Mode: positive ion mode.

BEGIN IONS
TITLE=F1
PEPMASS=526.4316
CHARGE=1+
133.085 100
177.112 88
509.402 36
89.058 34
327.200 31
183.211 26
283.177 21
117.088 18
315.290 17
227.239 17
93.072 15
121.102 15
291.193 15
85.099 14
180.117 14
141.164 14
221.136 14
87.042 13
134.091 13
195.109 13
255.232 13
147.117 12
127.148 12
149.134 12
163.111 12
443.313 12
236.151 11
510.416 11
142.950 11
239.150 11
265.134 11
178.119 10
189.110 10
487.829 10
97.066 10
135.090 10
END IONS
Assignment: Ion C27H60NO8+, likely [M+NH4]+ of C27H56O8; structure open. Likely class: Organooxygen compounds. tR 6.7 min.
Peak formulas, by exact mass: 97.066: C6H9O+ | 121.102: C9H13+ | 127.148: C9H19+ | 141.164: C10H21+ | 147.117: C11H15+ | 163.111: C11H15O+ | 183.211: C13H27+ | 239.150: C10H23O6+ | 255.232: C16H31O2+ | 283.177: C12H27O7+ | 327.200: C14H31O8+ | 509.402: C27H57O8+ (loss of NH3)
Structure candidates for C27H56O8 [M+NH4]+, most likely first: CCCCCCCCCCCCCOCCOCCOCCOCCOCCOCCOCCO (0.22) | CC(C)CCCCCCCCCCOCCOCCOCCOCCOCCOCCOCCO (0.15) | something else (0.63)

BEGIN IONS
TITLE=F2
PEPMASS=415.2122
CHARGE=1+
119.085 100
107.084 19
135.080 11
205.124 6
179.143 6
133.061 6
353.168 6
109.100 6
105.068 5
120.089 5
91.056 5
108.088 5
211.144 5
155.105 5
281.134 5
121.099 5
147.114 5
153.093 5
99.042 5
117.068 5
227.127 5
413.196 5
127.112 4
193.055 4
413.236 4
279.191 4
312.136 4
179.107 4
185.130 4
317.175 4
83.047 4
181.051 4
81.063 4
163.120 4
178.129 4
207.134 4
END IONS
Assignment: Composition C24H31O6+; not identified further. tR 5.2 min.
Peak formulas, by exact mass: 109.100: C8H13+ | 119.085: C9H11+ | 127.112: C8H15O+ | 135.080: C9H11O+ | 179.143: C12H19O+ | 205.124: C13H17O2+ | 227.127: C12H19O4+ | 281.134: C22H17+

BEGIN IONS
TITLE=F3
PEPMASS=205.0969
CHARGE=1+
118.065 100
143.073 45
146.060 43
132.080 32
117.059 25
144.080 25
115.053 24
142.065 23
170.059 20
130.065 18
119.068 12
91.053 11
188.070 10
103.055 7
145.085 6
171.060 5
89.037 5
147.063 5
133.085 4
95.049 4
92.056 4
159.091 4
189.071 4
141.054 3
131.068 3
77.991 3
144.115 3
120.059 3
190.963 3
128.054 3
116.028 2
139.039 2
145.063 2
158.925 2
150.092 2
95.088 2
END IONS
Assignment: [M+H]+, C11H12N2O2, NC(Cc1c[nH]c2ccccc12)C(=O)O, Tryptophan [level 2]. (Organoheterocyclic compounds > Indoles and derivatives). tR 1.3 min.
Peak formulas, by exact mass: 91.053: C7H7+ | 115.053: C9H7+ (loss of C2H6N2O2) | 118.065: C8H8N+ from *c1c[nH]c2ccccc12 | 130.065: C9H8N+ indolylmethyl (quinolinium) | 132.080: C9H10N+ from *Cc1c[nH]c2ccccc12 | 142.065: C10H8N+ (loss of CH5NO2) | 143.073: C10H9N+• | 144.080: C10H10N+ (loss of CH3NO2) | 146.060: C9H8NO+ (loss of C2H5NO) | 170.059: C11H8NO+ (loss of H2O + NH3) | 188.070: C11H10NO2+ (loss of NH3)

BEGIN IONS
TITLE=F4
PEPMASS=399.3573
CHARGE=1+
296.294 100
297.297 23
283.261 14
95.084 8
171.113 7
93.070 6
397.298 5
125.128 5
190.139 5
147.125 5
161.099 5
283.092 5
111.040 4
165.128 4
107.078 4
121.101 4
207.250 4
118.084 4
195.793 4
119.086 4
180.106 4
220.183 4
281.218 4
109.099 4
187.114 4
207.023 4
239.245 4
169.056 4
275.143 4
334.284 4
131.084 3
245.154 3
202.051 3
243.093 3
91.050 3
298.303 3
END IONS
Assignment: Ion C23H47N2O3+, likely [M+H]+ of C23H46N2O3; structure open. Likely class: Carboxylic acids and derivatives. tR 6.2 min.
Peak formulas, by exact mass: 93.070: C7H9+ | 121.101: C9H13+ | 165.128: C11H17O+ | 171.113: C8H15N2O2+ | 283.261: C18H35O2+ | 296.294: C19H38NO+
Structure candidates for C23H46N2O3 [M+H]+, most likely first: pendecamaine, CCCCCCCCCCCCCCCC(=O)NCCC[N+](C)(C)CC(=O)[O-] (0.46) | something else (0.54)

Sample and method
Source: Homo sapiens
Mass spectrometer: maXis
Sample: treatment: immunosuppressant therapy after organ transplant; material: face skin swab; clinical group: transplant recipients, chronic illness; time: lab visit; method: reverse phase C18, ESI positive, maXis Impact HD; extract: methanol 100%; side: Right
Project: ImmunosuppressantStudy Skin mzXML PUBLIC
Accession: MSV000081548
